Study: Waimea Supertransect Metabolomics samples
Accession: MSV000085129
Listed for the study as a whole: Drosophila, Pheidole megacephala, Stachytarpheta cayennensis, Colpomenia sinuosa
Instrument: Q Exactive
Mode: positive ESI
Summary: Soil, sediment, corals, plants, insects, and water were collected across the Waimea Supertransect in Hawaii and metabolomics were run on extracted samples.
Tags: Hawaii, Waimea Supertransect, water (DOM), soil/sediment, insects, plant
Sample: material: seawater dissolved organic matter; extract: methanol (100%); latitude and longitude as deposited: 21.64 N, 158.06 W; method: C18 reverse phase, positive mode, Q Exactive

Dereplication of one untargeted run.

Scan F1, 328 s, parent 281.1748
VS [above 50% of base peak] at m/z 249.149 [C15H21O3+ loss of CH4O] / 231.138 [C15H19O2+ loss of CH6O2] / 175.148 [C13H19+] / 203.143 [C14H19O+ loss of C2H6O3] / 177.164 [C13H21+].
S [15-50%] at m/z 221.153 [C14H21O2+ loss of C2H4O2] / 133.101 [C10H13+] / 161.096 [C11H13O+] / 119.086 [C9H11+] / 189.128 [C13H17O+ loss of C3H8O3] / 263.165 / 161.133 [C12H17+] / 107.086 [C8H11+] / 95.086 [C7H11+] / 121.101 [C9H13+] / 281.178 [precursor] / 171.117 [C13H15+] / 105.070 [C8H9+] / 189.091 / 221.117 / 185.133 [C14H17+ loss of C2H8O4] / 147.117 [C11H15+] / 147.080 / 193.159 / 235.171 [C15H23O2+ loss of CH2O2] / 93.071 [C7H9+] / 207.138 [C13H19O2+ loss of C3H6O2] / 179.107.
Call: Level 3: related to the [M+H]+ ion of agathicacid 15-methylester, C=C1CCC2C(C)(C(=O)O)CCCC2(C)C1CCC(C)=CC(=O)OC, with -C5H8 (-68.0626 Da). Likely C16H24O4, observed as [M+H]+. The scaffold is a hypothesis.

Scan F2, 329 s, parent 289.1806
VS [above 50% of base peak] at m/z 289.180 [precursor] / 229.122 [C15H17O2+ loss of C3H8O].
S [15-50%] at m/z 257.118 / 215.107 [C14H15O2+ loss of C4H10O] / 229.159 [C16H21O+ loss of C2H4O2] / 271.170 [C18H23O2+ loss of H2O] / 257.152 / 187.112 [C13H15O+] / 173.096 [C12H13O+] / 95.086 [C7H11+] / 211.112 [C15H15O+ loss of C3H10O2] / 215.144 [C15H19O+ loss of C3H6O2] / 201.092 [C13H13O2+ loss of C5H12O] / 169.102 [C13H13+] / 107.086 [C8H11+] / 197.096 / 191.143 [C13H19O+ loss of C5H6O2] / 145.102 [C11H13+] / 243.175 [C17H23O+ loss of CH2O2] / 135.081 [C9H11O+] / 119.086 [C9H11+] / 183.118 [C14H15+] / 171.118 [C13H15+] / 201.128 [C14H17O+ loss of C4H8O2] / 157.102 [C12H13+] / 231.138 [C15H19O2+ loss of C3H6O] / 211.149 [C16H19+ loss of C2H6O3] / 105.070 [C8H9+].
Call: Composition C18H25O3+; not identified further. Confidence 0.99.

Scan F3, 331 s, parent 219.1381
VS [above 50% of base peak] at m/z 159.117 [C12H15+ loss of C2H4O2].
S [15-50%] at m/z 219.138 [precursor] / 177.091 [C11H13O2+ loss of C3H6] / 117.070 [C9H9+] / 121.065 [C8H9O+ loss of C6H10O].
M [4-15%] at m/z 173.133 [C13H17+ loss of CH2O2] / 131.086 [C10H11+ loss of C4H8O2] / 145.101 [C11H13+ loss of C3H6O2] / 105.070 [C8H9+] / 119.086 [C9H11+] / 91.055 [C7H7+] / 191.107 [C12H15O2+ loss of C2H4] / 147.117 [C11H15+ loss of C3H4O2] / 133.102 [C10H13+ loss of C4H6O2] / 159.082 [C11H11O+ loss of C3H8O] / 107.086 [C8H11+] / 201.163 / 201.128 [C14H17O+ loss of H2O] / 191.144 [C13H19O+ loss of CO] / 161.133 [C12H17+ loss of C2H2O2].
W [below 4%] at m/z 149.096 / 145.065 / 93.070 / 121.101 / 95.086 / 177.127 / 135.117 / 187.112.
Call: Composition C14H19O2+; not identified further. Confidence 1.00.

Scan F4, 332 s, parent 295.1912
VS [above 50% of base peak] at m/z 263.165 [C16H23O3+ loss of CH4O] / 245.154 [C16H21O2+ loss of CH6O2].
S [15-50%] at m/z 217.159 [C15H21O+ loss of C2H6O3] / 277.182 [C17H25O3+ loss of H2O] / 147.117 [C11H15+] / 157.101 [C12H13+] / 133.102 [C10H13+] / 235.169 [C15H23O2+ loss of C2H4O2] / 119.086 [C9H11+] / 203.144 [C14H19O+ loss of C3H8O3] / 95.086 [C7H11+] / 235.132 [C14H19O3+ loss of C3H8O] / 161.096 [C11H13O+] / 175.112 [C12H15O+] / 105.070 [C8H9+] / 189.128 [C13H17O+] / 199.148 [C15H19+ loss of C2H8O4] / 107.086 [C8H11+] / 121.102 [C9H13+] / 185.133 [C14H17+] / 145.102 [C11H13+] / 203.106 / 227.144 [C16H19O+ loss of CH8O3] / 217.123 [C14H17O2+ loss of C3H10O2] / 175.148 [C13H19+] / 109.102 [C8H13+] / 218.126 / 221.118 [C13H17O3+ loss of C4H10O].
Call: Composition C17H27O4+; not identified further. Confidence 1.00.

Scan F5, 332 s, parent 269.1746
VS [above 50% of base peak] at m/z 195.138 [C12H19O2+ loss of C3H6O2].
S [15-50%] at m/z 109.102 [C8H13+] / 149.133 [C11H17+].
M [4-15%] at m/z 135.081 [C9H11O+] / 139.076 [C8H11O2+] / 269.175 [precursor] / 151.148 [C11H19+] / 137.096 [C9H13O+] / 167.143 [C11H19O+] / 193.159 [C13H21O+ loss of C2H4O3] / 191.143 [C13H19O+ loss of C2H6O3] / 95.086 [C7H11+] / 237.149 [C14H21O3+ loss of CH4O] / 107.086 [C8H11+] / 175.148 [C13H19+ loss of C2H6O4] / 125.096 [C8H13O+].
W [below 4%] at m/z 111.081 / 153.091 / 121.102 / 220.142 / 119.086 / 135.117 / 223.169 / 177.127 / 167.107 / 123.117 / 151.112 / 173.132.
Call: Composition C15H25O4+; not identified further. Confidence 1.00.

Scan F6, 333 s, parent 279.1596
VS [above 50% of base peak] at m/z 219.138 [C14H19O2+ loss of C2H4O2] / 187.112 [C13H15O+ loss of C3H8O3] / 159.117 [C12H15+] / 247.133 [C15H19O3+ loss of CH4O] / 121.101 [C9H13+].
S [15-50%] at m/z 145.101 [C11H13+] / 201.128 [C14H17O+ loss of C2H6O3] / 205.122 [C13H17O2+ loss of C3H6O2] / 173.133 [C13H17+] / 233.154 [C15H21O2+ loss of CH2O2] / 215.107 [C14H15O2+ loss of C2H8O2] / 247.169 / 229.122 [C15H17O2+ loss of CH6O2] / 131.086 [C10H11+] / 261.186 / 279.159 [precursor] / 95.086 [C7H11+] / 159.081 [C11H11O+] / 147.117 [C11H15+] / 201.165 [C15H21+ loss of CH2O4] / 105.070 [C8H9+] / 161.133 [C12H17+] / 119.086 [C9H11+] / 133.102 [C10H13+] / 109.102 [C8H13+] / 107.086 [C8H11+] / 161.096 [C11H13O+] / 93.070 [C7H9+].
Call: Composition C16H23O4+; not identified further. Confidence 1.00.

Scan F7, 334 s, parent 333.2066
VS [above 50% of base peak] at m/z 333.206 [precursor].
S [15-50%] at m/z 315.196 [C20H27O3+ loss of H2O] / 241.123 / 301.180 [C19H25O3+ loss of CH4O] / 301.149 / 119.086 [C9H11+] / 171.118 [C13H15+] / 273.184 / 133.101 [C10H13+] / 213.128 [C15H17O+] / 159.117 [C12H15+] / 273.149 [C17H21O3+ loss of C3H8O] / 199.112 [C14H15O+] / 255.139 [C17H19O2+ loss of C3H10O2] / 227.144 [C16H19O+] / 227.107 / 241.159 [C17H21O+ loss of C3H8O3] / 149.097 [C10H13O+] / 217.123 [C14H17O2+] / 255.175 [C18H23O+ loss of C2H6O3] / 81.071 [C6H9+] / 95.086 [C7H11+] / 135.080 [C9H11O+] / 259.133 [C16H19O3+ loss of C4H10O] / 283.170 [C19H23O2+ loss of CH6O2] / 157.102 [C12H13+] / 107.086 [C8H11+] / 203.107 [C13H15O2+].
Call: Composition C20H29O4+; not identified further. Confidence 1.00.

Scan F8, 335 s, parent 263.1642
VS [above 50% of base peak] at m/z 231.138 [C15H19O2+ loss of CH4O].
S [15-50%] at m/z 263.165 [precursor] / 203.143 [C14H19O+ loss of C2H4O2] / 189.128 [C13H17O+ loss of C3H6O2] / 189.091 [C12H13O2+ loss of C4H10O] / 161.096 [C11H13O+] / 185.133 [C14H17+ loss of C2H6O3].
M [4-15%] at m/z 161.132 [C12H17+] / 119.086 [C9H11+] / 171.117 [C13H15+ loss of C3H8O3] / 175.148 [C13H19+ loss of C3H4O3] / 203.107 [C13H15O2+ loss of C3H8O] / 147.081 [C10H11O+] / 133.101 [C10H13+] / 213.128 [C15H17O+ loss of CH6O2] / 145.101 [C11H13+] / 143.086 [C11H11+] / 105.070 [C8H9+] / 95.086 [C7H11+] / 107.086 [C8H11+] / 231.102 / 147.117 [C11H15+] / 175.112 [C12H15O+ loss of C4H8O2] / 157.102 [C12H13+] / 245.155 [C16H21O2+ loss of H2O] / 93.071 [C7H9+] / 131.086 [C10H11+] / 175.075 [C11H11O2+ loss of C5H12O].
Call: Composition C16H23O3+; not identified further. Confidence 1.00.

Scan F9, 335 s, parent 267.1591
VS [above 50% of base peak] at m/z 207.138 [C13H19O2+ loss of C2H4O2].
S [15-50%] at m/z 235.133 [C14H19O3+ loss of CH4O] / 161.133 [C12H17+] / 133.101 [C10H13+] / 119.086 [C9H11+] / 147.117 [C11H15+] / 189.128 [C13H17O+ loss of C2H6O3] / 175.112 [C12H15O+ loss of C3H8O3] / 121.101 [C9H13+] / 109.102 [C8H13+] / 105.070 [C8H9+] / 107.086 [C8H11+] / 95.086 [C7H11+] / 151.076 [C9H11O2+] / 193.122 [C12H17O2+ loss of C3H6O2].
M [4-15%] at m/z 179.143 [C12H19O+ loss of C3H4O3] / 249.149 [C15H21O3+ loss of H2O] / 161.097 [C11H13O+] / 81.071 [C6H9+] / 249.186 / 93.071 [C7H9+] / 217.160 / 175.149 [C13H19+ loss of C2H4O4] / 123.081 [C8H11O+] / 147.081 [C10H11O+] / 151.112 [C10H15O+] / 137.097 [C9H13O+] / 123.117 [C9H15+].
Call: Composition C15H23O4+; not identified further. Confidence 1.00.

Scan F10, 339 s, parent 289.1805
VS [above 50% of base peak] at m/z 271.170 [C18H23O2+ loss of H2O] / 289.180 [precursor] / 229.123 [C15H17O2+ loss of C3H8O].
S [15-50%] at m/z 257.117 / 215.108 [C14H15O2+ loss of C4H10O] / 169.102 [C13H13+] / 211.112 [C15H15O+ loss of C3H10O2] / 229.159 [C16H21O+ loss of C2H4O2] / 201.091 [C13H13O2+ loss of C5H12O] / 201.128 [C14H17O+ loss of C4H8O2] / 257.153 [C17H21O2+ loss of CH4O] / 271.134 / 187.112 [C13H15O+] / 215.143 [C15H19O+ loss of C3H6O2] / 107.086 [C8H11+] / 135.081 [C9H11O+] / 211.149 [C16H19+ loss of C2H6O3] / 95.086 [C7H11+] / 159.117 [C12H15+] / 173.096 [C12H13O+] / 117.070 [C9H9+] / 145.102 [C11H13+] / 231.139 [C15H19O2+ loss of C3H6O] / 271.205 / 197.097 / 119.086 [C9H11+] / 225.094 / 197.133 [C15H17+ loss of C3H8O3].
Call: Composition C18H25O3+; not identified further. Confidence 1.00.

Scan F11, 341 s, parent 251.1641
VS [above 50% of base peak] at m/z 219.138 [C14H19O2+ loss of CH4O] / 191.143 [C13H19O+ loss of C2H4O2].
S [15-50%] at m/z 251.165 [precursor] / 163.148 [C12H19+ loss of C3H4O3] / 121.102 [C9H13+] / 205.159 [C14H21O+ loss of CH2O2] / 173.133 [C13H17+ loss of C2H6O3] / 149.096 [C10H13O+].
M [4-15%] at m/z 135.081 [C9H11O+] / 107.086 [C8H11+] / 145.101 [C11H13+] / 123.081 [C8H11O+] / 163.112 [C11H15O+ loss of C4H8O2] / 135.117 [C10H15+] / 95.086 [C7H11+] / 133.101 [C10H13+] / 131.086 [C10H11+] / 119.086 [C9H11+] / 159.117 [C12H15+ loss of C3H8O3] / 93.070 [C7H9+] / 233.153.
W [below 4%] at m/z 121.065 / 191.108 / 201.127 / 219.102 / 83.049 / 109.101 / 81.070.
Call: Ion C15H23O3+, likely [M+H]+ of C15H22O3; structure open. Confidence 0.96.

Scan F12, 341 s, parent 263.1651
VS [above 50% of base peak] at m/z 189.128 [C13H17O+ loss of C3H6O2] / 231.138 [C15H19O2+ loss of CH4O].
S [15-50%] at m/z 185.133 [C14H17+ loss of C2H6O3] / 203.143 [C14H19O+ loss of C2H4O2] / 203.107 [C13H15O2+ loss of C3H8O] / 171.117 [C13H15+ loss of C3H8O3] / 263.165 [precursor] / 189.092 [C12H13O2+ loss of C4H10O].
M [4-15%] at m/z 145.101 [C11H13+] / 213.128 [C15H17O+ loss of CH6O2] / 133.101 [C10H13+] / 161.096 [C11H13O+] / 143.086 [C11H11+] / 99.045 [C5H7O2+] / 249.149 [C15H21O3+ loss of CH2] / 157.101 [C12H13+] / 119.086 [C9H11+] / 170.109 / 161.132 [C12H17+] / 147.118 [C11H15+] / 105.070 [C8H9+] / 175.148 [C13H19+ loss of C3H4O3] / 175.112 [C12H15O+ loss of C4H8O2] / 147.081 [C10H11O+] / 231.105 / 156.094 / 159.117 [C12H15+].
W [below 4%] at m/z 131.086.
Call: Composition C16H23O3+; not identified further. Confidence 1.00.

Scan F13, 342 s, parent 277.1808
VS [above 50% of base peak] at m/z 245.154 [C16H21O2+ loss of CH4O] / 277.181 [precursor] / 189.092 [C12H13O2+ loss of C5H12O] / 217.123 [C14H17O2+ loss of C3H8O].
S [15-50%] at m/z 217.159 [C15H21O+ loss of C2H4O2] / 203.107 [C13H15O2+ loss of C4H10O] / 203.143 [C14H19O+ loss of C3H6O2] / 199.148 [C15H19+ loss of C2H6O3] / 245.117 / 161.096 [C11H13O+] / 157.101 [C12H13+] / 189.128 [C13H17O+ loss of C4H8O2] / 175.112 [C12H15O+] / 147.117 [C11H15+] / 137.060 [C8H9O2+] / 185.133 [C14H17+ loss of C3H8O3] / 119.086 [C9H11+] / 203.179 [C15H23+ loss of C2H2O3] / 133.102 [C10H13+] / 159.118 [C12H15+] / 259.170 [C17H23O2+ loss of H2O] / 105.071 [C8H9+] / 95.086 [C7H11+] / 145.102 [C11H13+] / 143.086 [C11H11+] / 107.086 [C8H11+] / 161.133 [C12H17+] / 171.117 [C13H15+].
Call: Composition C17H25O3+; not identified further. Confidence 1.00.

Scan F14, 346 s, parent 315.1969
VS [above 50% of base peak] at m/z 315.196 [precursor].
S [15-50%] at m/z 255.137 [C17H19O2+ loss of C3H8O] / 297.185 [C20H25O2+ loss of H2O] / 123.117 [C9H15+] / 283.133 / 95.086 [C7H11+] / 199.112 [C14H15O+] / 119.086 [C9H11+] / 173.097 [C12H13O+] / 121.102 [C9H13+] / 213.128 [C15H17O+] / 109.102 [C8H13+] / 145.102 [C11H13+] / 237.127 [C17H17O+ loss of C3H10O2] / 159.117 [C12H15+] / 107.086 [C8H11+] / 81.071 [C6H9+] / 135.081 [C9H11O+] / 283.170 [C19H23O2+ loss of CH4O] / 105.071 [C8H9+] / 203.107 [C13H15O2+] / 171.117 [C13H15+] / 195.118 [C15H15+] / 269.191 [C19H25O+ loss of CH2O2] / 93.071 [C7H9+] / 157.101 [C12H13+].
M [4-15%] at m/z 209.133 [C16H17+] / 161.097 [C11H13O+].
Call: Composition C20H27O3+; not identified further. Confidence 1.00.

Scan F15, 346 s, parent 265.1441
VS [above 50% of base peak] at m/z 223.133 [C13H19O3+ loss of C2H2O].
S [15-50%] at m/z 205.123 [C13H17O2+ loss of C2H4O2] / 265.144 [precursor] / 233.154 / 181.086 [C10H13O3+ loss of C5H8O].
M [4-15%] at m/z 205.159 / 221.154 [C14H21O2+ loss of CO2] / 109.102 [C8H13+] / 191.107 [C12H15O2+ loss of C3H6O2] / 163.075 [C10H11O2+] / 247.169 / 191.143 [C13H19O+ loss of C2H2O3] / 139.076 [C8H11O2+] / 233.118 [C14H17O3+ loss of CH4O] / 187.148 [C14H19+ loss of CH2O4] / 145.102 [C11H13+] / 223.097 [C12H15O4+ loss of C3H6] / 219.174 / 164.084 / 135.081 [C9H11O+] / 149.060 [C9H9O2+] / 165.091 [C10H13O2+] / 215.143 / 159.117 [C12H15+] / 121.065 [C8H9O+] / 121.102 [C9H13+].
W [below 4%] at m/z 133.101 / 163.111.
Call: Composition C15H21O4+; not identified further. Confidence 0.99.

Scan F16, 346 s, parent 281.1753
VS [above 50% of base peak] at m/z 137.096 [C9H13O+].
S [15-50%] at m/z 161.097 [C11H13O+] / 249.149 [C15H21O3+ loss of CH4O] / 125.060 [C7H9O2+] / 189.128 [C13H17O+ loss of C3H8O3] / 95.086 [C7H11+] / 231.138 [C15H19O2+ loss of CH6O2] / 203.144 [C14H19O+ loss of C2H6O3] / 221.154 [C14H21O2+ loss of C2H4O2] / 123.117 [C9H15+] / 119.086 [C9H11+] / 207.138 [C13H19O2+ loss of C3H6O2].
M [4-15%] at m/z 263.165 [C16H23O3+ loss of H2O] / 81.071 [C6H9+] / 133.101 [C10H13+] / 161.133 [C12H17+] / 147.117 [C11H15+] / 109.102 [C8H13+] / 185.133 [C14H17+ loss of C2H8O4] / 135.117 [C10H15+] / 281.176 [precursor] / 175.112 [C12H15O+] / 107.086 [C8H11+] / 145.102 [C11H13+] / 93.071 [C7H9+] / 79.055 [C6H7+] / 147.081 [C10H11O+] / 249.112.
Call: Composition C16H25O4+; not identified further. Confidence 0.99.

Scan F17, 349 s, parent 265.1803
VS [above 50% of base peak] at m/z 233.154 [C15H21O2+ loss of CH4O] / 205.159 [C14H21O+ loss of C2H4O2].
S [15-50%] at m/z 187.148 [C14H19+ loss of C2H6O3] / 191.143 [C13H19O+ loss of C3H6O2] / 145.101 [C11H13+] / 173.132 [C13H17+ loss of C3H8O3] / 191.107 [C12H15O2+ loss of C4H10O] / 205.123 [C13H17O2+ loss of C3H8O] / 265.183 [precursor] / 215.143 [C15H19O+ loss of CH6O2] / 107.086 [C8H11+] / 247.170 [C16H23O2+ loss of H2O] / 131.085 [C10H11+].
M [4-15%] at m/z 95.086 [C7H11+] / 119.086 [C9H11+] / 159.118 [C12H15+] / 223.133 [C13H19O3+ loss of C3H6] / 81.071 [C6H9+] / 149.096 [C10H13O+] / 105.070 [C8H9+] / 93.070 [C7H9+] / 133.101 [C10H13+] / 135.117 [C10H15+] / 121.102 [C9H13+] / 109.102 [C8H13+] / 135.081 [C9H11O+] / 147.117 [C11H15+] / 139.076 [C8H11O2+].
Call: Ion C16H25O3+, likely [M+H]+ of C16H24O3; structure open. Confidence 0.88.

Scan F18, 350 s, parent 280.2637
VS [above 50% of base peak] at m/z 95.086 [C7H11+] / 81.071 [C6H9+] / 109.102 [C8H13+] / 263.237 [C18H31O+ loss of NH3] / 245.227 [C18H29+ loss of H2O + NH3].
S [15-50%] at m/z 83.086 [C6H11+] / 280.263 [precursor] / 133.101 [C10H13+] / 97.102 [C7H13+] / 121.102 [C9H13+] / 119.086 [C9H11+] / 123.117 [C9H15+] / 147.117 [C11H15+] / 107.086 [C8H11+] / 161.133 / 93.071 [C7H9+] / 135.117 [C10H15+] / 91.055 [C7H7+] / 163.148 [C12H19+] / 149.133 [C11H17+].
M [4-15%] at m/z 105.070 [C8H9+] / 79.055 [C6H7+] / 114.092 [C6H12NO+] / 100.076 [C5H10NO+] / 175.149 / 165.164 [C12H21+] / 137.133 [C10H17+] / 97.065 [C6H9O+].
Call: Composition C18H34NO+; not identified further. Class: Fatty Acyls. Confidence 0.99.

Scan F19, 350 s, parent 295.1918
VS [above 50% of base peak] at m/z 99.045 [C5H7O2+].
S [15-50%] at m/z 225.111 / 277.181 [C17H25O3+ loss of H2O] / 263.164 [C16H23O3+ loss of CH4O] / 245.154 [C16H21O2+ loss of CH6O2] / 295.196 / 133.102 [C10H13+] / 109.102 [C8H13+] / 95.086 [C7H11+] / 121.102 [C9H13+] / 217.159 [C15H21O+ loss of C2H6O3] / 161.097 [C11H13O+] / 235.170 [C15H23O2+ loss of C2H4O2] / 235.133 [C14H19O3+ loss of C3H8O] / 203.144 [C14H19O+ loss of C3H8O3] / 93.071 [C7H9+] / 210.089 [C11H14O4+•] / 107.086 [C8H11+] / 175.112 [C12H15O+] / 185.133 [C14H17+] / 221.118 [C13H17O3+ loss of C4H10O] / 119.086 [C9H11+] / 135.117 [C10H15+] / 161.133 [C12H17+] / 165.128 [C11H17O+].
M [4-15%] at m/z 147.117 [C11H15+] / 189.128 [C13H17O+] / 101.060 [C5H9O2+].
Call: Composition C17H27O4+; not identified further. Another ion of the same compound would help confirm this. Confidence 0.91.

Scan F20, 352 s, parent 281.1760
VS [above 50% of base peak] at m/z 249.149 [C15H21O3+ loss of CH4O] / 205.122 [C13H17O2+ loss of C3H8O2].
S [15-50%] at m/z 267.159 [C15H23O4+ loss of CH2] / 95.086 [C7H11+] / 221.153 [C14H21O2+ loss of C2H4O2] / 179.107 [C11H15O2+] / 137.096 [C9H13O+] / 161.096 [C11H13O+] / 203.143 [C14H19O+ loss of C2H6O3] / 107.086 [C8H11+] / 119.086 [C9H11+] / 231.138 [C15H19O2+ loss of CH6O2].
M [4-15%] at m/z 147.117 [C11H15+] / 217.123 [C14H17O2+ loss of C2H8O2] / 81.071 [C6H9+] / 85.065 [C5H9O+] / 121.101 [C9H13+] / 189.127 [C13H17O+ loss of C3H8O3] / 175.149 [C13H19+] / 105.070 [C8H9+] / 109.101 [C8H13+] / 207.138 [C13H19O2+ loss of C3H6O2] / 173.133 [C13H17+] / 93.071 [C7H9+] / 161.133 [C12H17+] / 133.101 [C10H13+] / 151.112 [C10H15O+] / 123.117 [C9H15+].
Call: Ion C16H25O4+, likely [M+H]+ of C16H24O4; structure open. Confidence 0.92.

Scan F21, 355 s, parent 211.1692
VS [above 50% of base peak] at m/z 109.102 [C8H13+] / 211.169 [precursor] / 95.086 [C7H11+].
S [15-50%] at m/z 123.117 [C9H15+ loss of C4H8O2] / 165.164 [C12H21+ loss of CH2O2] / 83.086 [C6H11+] / 123.081 [C8H11O+ loss of C5H12O] / 81.071 [C6H9+] / 137.097 [C9H13O+ loss of C4H10O] / 127.076 [C7H11O2+ loss of C6H12].
M [4-15%] at m/z 85.102 [C6H13+] / 97.102 [C7H13+] / 151.112 [C10H15O+ loss of C3H8O] / 113.060 [C6H9O2+ loss of C7H14] / 141.091 [C8H13O2+ loss of C5H10] / 95.050 [C6H7O+] / 155.107 [C9H15O2+ loss of C4H8] / 109.065 [C7H9O+] / 107.086 [C8H11+] / 151.076 / 169.101 / 111.117 [C8H15+] / 85.065 [C5H9O+] / 97.065 [C6H9O+].
W [below 4%] at m/z 83.050 / 119.086 / 125.059 / 105.070.
Call: Ion C13H23O2+, likely [M+H]+ of C13H22O2; structure open. Confidence 0.98.

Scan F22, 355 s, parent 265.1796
VS [above 50% of base peak] at m/z 233.154 [C15H21O2+ loss of CH4O] / 191.143 [C13H19O+ loss of C3H6O2].
S [15-50%] at m/z 205.159 [C14H21O+ loss of C2H4O2].
M [4-15%] at m/z 187.149 [C14H19+ loss of C2H6O3] / 149.096 [C10H13O+] / 265.182 [precursor] / 173.133 [C13H17+ loss of C3H8O3] / 145.102 [C11H13+] / 135.081 [C9H11O+] / 147.117 [C11H15+] / 107.086 [C8H11+] / 119.086 [C9H11+] / 131.086 [C10H11+] / 95.086 [C7H11+] / 133.101 [C10H13+] / 121.102 [C9H13+] / 205.125 / 105.071 [C8H9+] / 149.133 [C11H17+] / 191.108 [C12H15O2+ loss of C4H10O] / 247.170 [C16H23O2+ loss of H2O] / 215.144 [C15H19O+ loss of CH6O2] / 163.112 [C11H15O+] / 81.071 [C6H9+] / 159.117 [C12H15+].
W [below 4%] at m/z 135.117 / 93.071 / 123.081.
Call: Ion C16H25O3+, likely [M+H]+ of C16H24O3; structure open. Confidence 0.88.
